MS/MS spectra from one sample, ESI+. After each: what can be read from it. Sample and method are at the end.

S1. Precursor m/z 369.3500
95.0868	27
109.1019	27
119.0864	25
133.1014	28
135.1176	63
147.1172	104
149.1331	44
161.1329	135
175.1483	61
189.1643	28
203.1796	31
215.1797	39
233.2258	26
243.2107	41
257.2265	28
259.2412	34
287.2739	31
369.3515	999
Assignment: The ion is C27H45+. Class: Steroids and steroid derivatives. RT = 669 s.
Peak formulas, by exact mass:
95.0868: C7H11+
109.1019: C8H13+
119.0864: C9H11+
133.1014: C10H13+
135.1176: C10H15+
147.1172: C11H15+
149.1331: C11H17+
161.1329: C12H17+
175.1483: C13H19+
189.1643: C14H21+
203.1796: C15H23+
215.1797: C16H23+
233.2258: C17H29+
243.2107: C18H27+
257.2265: C19H29+
259.2412: C19H31+
287.2739: C21H35+
369.3515: precursor

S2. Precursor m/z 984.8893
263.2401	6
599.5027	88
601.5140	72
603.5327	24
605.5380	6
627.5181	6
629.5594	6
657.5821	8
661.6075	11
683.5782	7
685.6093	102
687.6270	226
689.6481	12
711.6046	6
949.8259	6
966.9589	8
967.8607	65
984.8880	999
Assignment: Precursor ion composition C63H118NO6+; no structure assigned. RT = 673 s.
Peak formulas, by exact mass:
599.5027: C39H67O4+
603.5327: C39H71O4+
687.6270: C45H83O4+
689.6481: C45H85O4+
984.8880: precursor

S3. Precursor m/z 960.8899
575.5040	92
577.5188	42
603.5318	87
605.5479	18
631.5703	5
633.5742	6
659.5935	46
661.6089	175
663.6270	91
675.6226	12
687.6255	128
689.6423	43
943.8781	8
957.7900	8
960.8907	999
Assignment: Lipid: TG 58:2 (C61H114O6, [M+NH4]+). Only the total of carbons and double bonds is known. RT = 682 s.
Peak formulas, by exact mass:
575.5040: C37H67O4+
577.5188: C37H69O4+
603.5318: C39H71O4+
605.5479: C39H73O4+
663.6270: C43H83O4+
687.6255: C45H83O4+
689.6423: C45H85O4+
960.8907: precursor

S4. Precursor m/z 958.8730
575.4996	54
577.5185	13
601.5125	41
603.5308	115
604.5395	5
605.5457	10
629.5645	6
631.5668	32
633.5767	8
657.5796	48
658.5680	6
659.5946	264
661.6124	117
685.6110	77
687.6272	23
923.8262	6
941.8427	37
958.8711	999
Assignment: Lipid: TG 58:3 (C61H112O6, [M+NH4]+). RT = 668 s.
Peak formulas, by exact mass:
577.5185: C37H69O4+
631.5668: C41H75O4+
657.5796: C43H77O4+
659.5946: C43H79O4+
661.6124: C43H81O4+
685.6110: C45H81O4+
687.6272: C45H83O4+
958.8711: precursor

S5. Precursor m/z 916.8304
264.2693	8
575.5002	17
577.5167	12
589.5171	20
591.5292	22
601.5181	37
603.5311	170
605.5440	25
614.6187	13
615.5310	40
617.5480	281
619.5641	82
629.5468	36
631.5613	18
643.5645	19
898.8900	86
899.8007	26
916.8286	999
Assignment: Lipid: TG 55:3 (C58H106O6, [M+NH4]+). RT = 652 s.
Peak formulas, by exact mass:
577.5167: C37H69O4+
589.5171: C38H69O4+
601.5181: C39H69O4+
617.5480: C40H73O4+
619.5641: C40H75O4+
643.5645: C42H75O4+
916.8286: precursor

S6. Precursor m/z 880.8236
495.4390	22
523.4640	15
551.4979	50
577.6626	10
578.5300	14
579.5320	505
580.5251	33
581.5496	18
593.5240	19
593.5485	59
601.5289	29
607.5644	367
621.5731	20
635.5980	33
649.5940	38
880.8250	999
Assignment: triacylglycerol; TG 52:0; C55H106O6; [M+NH4]+. RT = 667 s.
Peak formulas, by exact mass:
495.4390: C31H59O4+
579.5320: C37H71O4+
593.5485: C38H73O4+
607.5644: C39H75O4+
635.5980: C41H79O4+
880.8250: precursor

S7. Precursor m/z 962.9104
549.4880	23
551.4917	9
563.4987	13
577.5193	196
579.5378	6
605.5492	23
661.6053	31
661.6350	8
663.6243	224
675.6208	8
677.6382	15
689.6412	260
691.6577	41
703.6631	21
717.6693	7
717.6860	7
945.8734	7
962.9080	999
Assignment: triacylglycerol; TG 58:1; C61H116O6; [M+NH4]+. Only the total of carbons and double bonds is known. RT = 696 s.
Peak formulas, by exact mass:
549.4880: C35H65O4+
577.5193: C37H69O4+
605.5492: C39H73O4+
661.6053: C42H79NO4+•
689.6412: C45H85O4+
691.6577: C45H87O4+
703.6631: C46H87O4+
962.9080: precursor

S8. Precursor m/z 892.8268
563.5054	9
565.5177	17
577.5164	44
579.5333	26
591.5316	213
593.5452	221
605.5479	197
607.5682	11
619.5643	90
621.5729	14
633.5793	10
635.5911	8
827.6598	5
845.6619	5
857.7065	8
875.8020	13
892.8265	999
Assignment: triacylglycerol; TG 53:1; C56H106O6; [M+NH4]+. RT = 660 s.
Peak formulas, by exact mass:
563.5054: C36H67O4+
565.5177: C36H69O4+
577.5164: C37H69O4+
579.5333: C37H71O4+
591.5316: C38H71O4+
605.5479: C39H73O4+
607.5682: C39H75O4+
619.5643: C40H75O4+
633.5793: C41H77O4+
875.8020: C56H107O6+
892.8265: precursor

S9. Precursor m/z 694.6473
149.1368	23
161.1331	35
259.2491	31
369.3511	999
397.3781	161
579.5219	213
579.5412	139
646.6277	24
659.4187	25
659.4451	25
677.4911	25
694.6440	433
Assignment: Lipid: CE 20:2 (C47H80O2, [M+NH4]+). RT = 667 s.
Peak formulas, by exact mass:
369.3511: C27H45+
579.5412: C40H69NO+•
694.6440: precursor

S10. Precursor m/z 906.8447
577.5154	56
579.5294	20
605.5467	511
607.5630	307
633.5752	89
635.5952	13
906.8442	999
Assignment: triacylglycerol; TG 54:1; C57H108O6; [M+NH4]+. Only the total of carbons and double bonds is known. RT = 667 s.
Peak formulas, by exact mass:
607.5630: C39H75O4+
906.8442: precursor

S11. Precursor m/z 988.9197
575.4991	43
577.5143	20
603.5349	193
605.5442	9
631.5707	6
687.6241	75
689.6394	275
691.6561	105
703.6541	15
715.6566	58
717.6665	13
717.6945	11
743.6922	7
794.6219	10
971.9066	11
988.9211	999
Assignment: Level 3: TG 60:2 | C63H118O6 | [M+NH4]+. Sum composition; the individual chains are not resolved. RT = 699 s.
Peak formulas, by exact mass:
603.5349: C39H71O4+
715.6566: C47H87O4+
988.9211: precursor

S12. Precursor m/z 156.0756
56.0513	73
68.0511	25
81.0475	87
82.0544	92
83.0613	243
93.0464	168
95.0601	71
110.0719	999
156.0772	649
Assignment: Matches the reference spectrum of histidine. Formula C6H9N3O2, ion [M+H]+, structure NC(Cc1cnc[nH]1)C(=O)O. Isomers are not excluded. Compound class: Organic acids and derivatives / Carboxylic acids and derivatives. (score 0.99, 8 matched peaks). RT = 1083 s.
Peak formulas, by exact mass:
83.0613: C4H7N2+
95.0601: C5H7N2+
110.0719: C5H8N3+ histidine immonium
156.0772: precursor

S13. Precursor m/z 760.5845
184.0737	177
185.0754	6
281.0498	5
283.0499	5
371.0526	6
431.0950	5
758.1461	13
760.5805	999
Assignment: [M+H]+ of PC 34:1, C42H82NO8P (rule-based lipid annotation). RT = 852 s.
Peak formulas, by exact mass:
184.0737: C5H15NO4P+
760.5805: precursor

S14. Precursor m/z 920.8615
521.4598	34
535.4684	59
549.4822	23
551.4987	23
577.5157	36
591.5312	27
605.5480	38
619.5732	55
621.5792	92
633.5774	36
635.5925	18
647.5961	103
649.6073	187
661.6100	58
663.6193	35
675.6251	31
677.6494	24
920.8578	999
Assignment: Lipid: TG 55:1 (C58H110O6, [M+NH4]+). RT = 675 s.
Peak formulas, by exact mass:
521.4598: C33H61O4+
605.5480: C39H73O4+
621.5792: C40H77O4+
647.5961: C42H79O4+
661.6100: C43H81O4+
675.6251: C44H83O4+
677.6494: C44H85O4+
920.8578: precursor

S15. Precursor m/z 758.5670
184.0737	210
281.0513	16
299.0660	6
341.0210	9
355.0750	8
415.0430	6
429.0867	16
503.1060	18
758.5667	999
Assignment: Fragments are those of a phosphatidylcholine. Mass fits PC 34:2, C42H80NO8P, as [M+H]+. Only the total of carbons and double bonds is known. RT = 885 s.
Peak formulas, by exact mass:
184.0737: C5H15NO4P+
758.5667: precursor

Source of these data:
Organism: Homo sapiens
This injection: clinical group: stopped therapy within 6 months due to arthralgia; time: 3 months; treatment: aromatase inhibitor therapy; method: positive mode; material: serum
Study: Metabolomics Workbench ST000695 - GNPS - Pilot metabolomics study of aromatase inhibitor associated arthralgias
Keywords: Metabolomics Workbench, ST000695, MS analysis
Accession: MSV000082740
